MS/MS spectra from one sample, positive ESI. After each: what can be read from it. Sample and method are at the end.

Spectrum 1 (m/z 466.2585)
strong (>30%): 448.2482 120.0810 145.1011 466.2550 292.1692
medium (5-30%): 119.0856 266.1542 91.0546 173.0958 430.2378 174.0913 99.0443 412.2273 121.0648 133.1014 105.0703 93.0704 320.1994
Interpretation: Composition C28H36NO5+; not identified further. (p = 1.00). RT 4.4 min.
Peak assignments: 91.0546: C7H7+; 93.0704: C7H9+; 99.0443: C5H7O2+; 105.0703: C8H9+; 119.0856: C9H11+; 120.0810: C8H10N+; 121.0648: C8H9O+; 133.1014: C10H13+; 145.1011: C11H13+; 173.0958: C12H13O+; 174.0913: C11H12NO+; 266.1542: C18H20NO+; 292.1692: C20H22NO+; 412.2273: C28H30NO2+ (3 H2O lost); 430.2378: C28H32NO3+ (2 H2O lost); 448.2482: C28H34NO4+ (H2O lost); 466.2550: C28H36NO5+ (precursor)

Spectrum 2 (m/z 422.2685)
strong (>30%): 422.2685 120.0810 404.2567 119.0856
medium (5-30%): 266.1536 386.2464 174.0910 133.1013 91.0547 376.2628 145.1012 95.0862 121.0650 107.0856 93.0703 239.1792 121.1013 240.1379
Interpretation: Composition C27H36NO3+; not identified further. (p = 1.00). RT 4.6 min.
Peak assignments: 91.0547: C7H7+; 93.0703: C7H9+; 95.0862: C7H11+; 107.0856: C8H11+; 119.0856: C9H11+; 120.0810: C8H10N+; 121.0650: C8H9O+; 121.1013: C9H13+; 133.1013: C10H13+; 145.1012: C11H13+; 174.0910: C11H12NO+; 239.1792: C18H23+; 240.1379: C16H18NO+; 266.1536: C18H20NO+; 376.2628: C26H34NO+ (CH2O2 lost); 422.2685: C27H36NO3+ (precursor)

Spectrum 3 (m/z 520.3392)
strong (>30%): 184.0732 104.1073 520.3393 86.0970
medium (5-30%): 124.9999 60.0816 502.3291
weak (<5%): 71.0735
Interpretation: [M+H]+ of LPC 18:2, C26H50NO7P (rule-based lipid annotation). RT 4.5 min.
Peak assignments: 60.0816: C3H10N+; 86.0970: C5H12N+; 104.1073: C5H14NO+; 124.9999: C2H6O4P+; 184.0732: C5H15NO4P+; 502.3291: C26H49NO6P+ (H2O lost); 520.3393: C26H51NO7P+ (precursor)

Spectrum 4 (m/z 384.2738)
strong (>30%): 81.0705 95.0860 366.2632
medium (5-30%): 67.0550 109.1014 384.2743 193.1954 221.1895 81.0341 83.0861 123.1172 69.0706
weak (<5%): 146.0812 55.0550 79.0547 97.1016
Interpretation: Ion C21H38NO5+, likely [M+H]+ of C21H37NO5; structure open. (p = 0.80). RT 4.7 min.
Peak assignments: 67.0550: C5H7+; 69.0706: C5H9+; 81.0341: C5H5O+; 81.0705: C6H9+; 83.0861: C6H11+; 95.0860: C7H11+; 109.1014: C8H13+; 123.1172: C9H15+; 193.1954: C14H25+; 366.2632: C21H36NO4+ (H2O lost); 384.2743: C21H38NO5+ (precursor)

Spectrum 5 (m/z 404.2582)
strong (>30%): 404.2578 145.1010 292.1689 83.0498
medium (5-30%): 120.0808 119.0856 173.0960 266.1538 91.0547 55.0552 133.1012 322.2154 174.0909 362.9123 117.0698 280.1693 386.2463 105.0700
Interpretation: Composition C27H34NO2+; not identified further. (p = 0.93). RT 4.7 min.
Peak assignments: 55.0552: C4H7+; 83.0498: C5H7O+; 91.0547: C7H7+; 105.0700: C8H9+; 117.0698: C9H9+; 119.0856: C9H11+; 120.0808: C8H10N+; 133.1012: C10H13+; 145.1010: C11H13+; 173.0960: C12H13O+; 174.0909: C11H12NO+; 266.1538: C18H20NO+; 280.1693: C19H22NO+; 404.2578: C27H34NO2+ (precursor)

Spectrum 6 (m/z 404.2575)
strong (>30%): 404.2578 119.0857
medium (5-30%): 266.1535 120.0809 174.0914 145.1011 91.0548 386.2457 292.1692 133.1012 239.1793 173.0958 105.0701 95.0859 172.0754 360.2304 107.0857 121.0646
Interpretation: Composition C27H34NO2+; not identified further. (p = 0.97). RT 4.6 min.
Peak assignments: 91.0548: C7H7+; 95.0859: C7H11+; 105.0701: C8H9+; 107.0857: C8H11+; 119.0857: C9H11+; 120.0809: C8H10N+; 121.0646: C8H9O+; 133.1012: C10H13+; 145.1011: C11H13+; 172.0754: C11H10NO+; 173.0958: C12H13O+; 174.0914: C11H12NO+; 239.1793: C18H23+; 266.1535: C18H20NO+; 292.1692: C20H22NO+; 404.2578: C27H34NO2+ (precursor)

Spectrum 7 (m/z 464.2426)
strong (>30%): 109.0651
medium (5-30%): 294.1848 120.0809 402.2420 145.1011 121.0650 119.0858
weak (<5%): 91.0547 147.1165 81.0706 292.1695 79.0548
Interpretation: Composition C28H34NO5+; not identified further. This ion alone may not settle the call. (p = 0.92). RT 4.7 min.
Peak assignments: 91.0547: C7H7+; 109.0651: C7H9O+; 119.0858: C9H11+; 120.0809: C8H10N+; 121.0650: C8H9O+; 145.1011: C11H13+; 147.1165: C11H15+; 294.1848: C20H24NO+; 402.2420: C27H32NO2+ (CH2O3 lost)

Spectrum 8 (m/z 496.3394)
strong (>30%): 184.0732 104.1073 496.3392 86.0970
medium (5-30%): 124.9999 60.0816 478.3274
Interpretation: lysophosphatidylcholine; LPC 16:0; C24H50NO7P; [M+H]+. RT 4.7 min.
Peak assignments: 60.0816: C3H10N+; 86.0970: C5H12N+; 104.1073: C5H14NO+; 124.9999: C2H6O4P+; 184.0732: C5H15NO4P+; 496.3392: C24H51NO7P+ (precursor)

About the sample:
Organism or sample type: Solanum tuberosum
Mass spectrometer: Orbitrap
Sample: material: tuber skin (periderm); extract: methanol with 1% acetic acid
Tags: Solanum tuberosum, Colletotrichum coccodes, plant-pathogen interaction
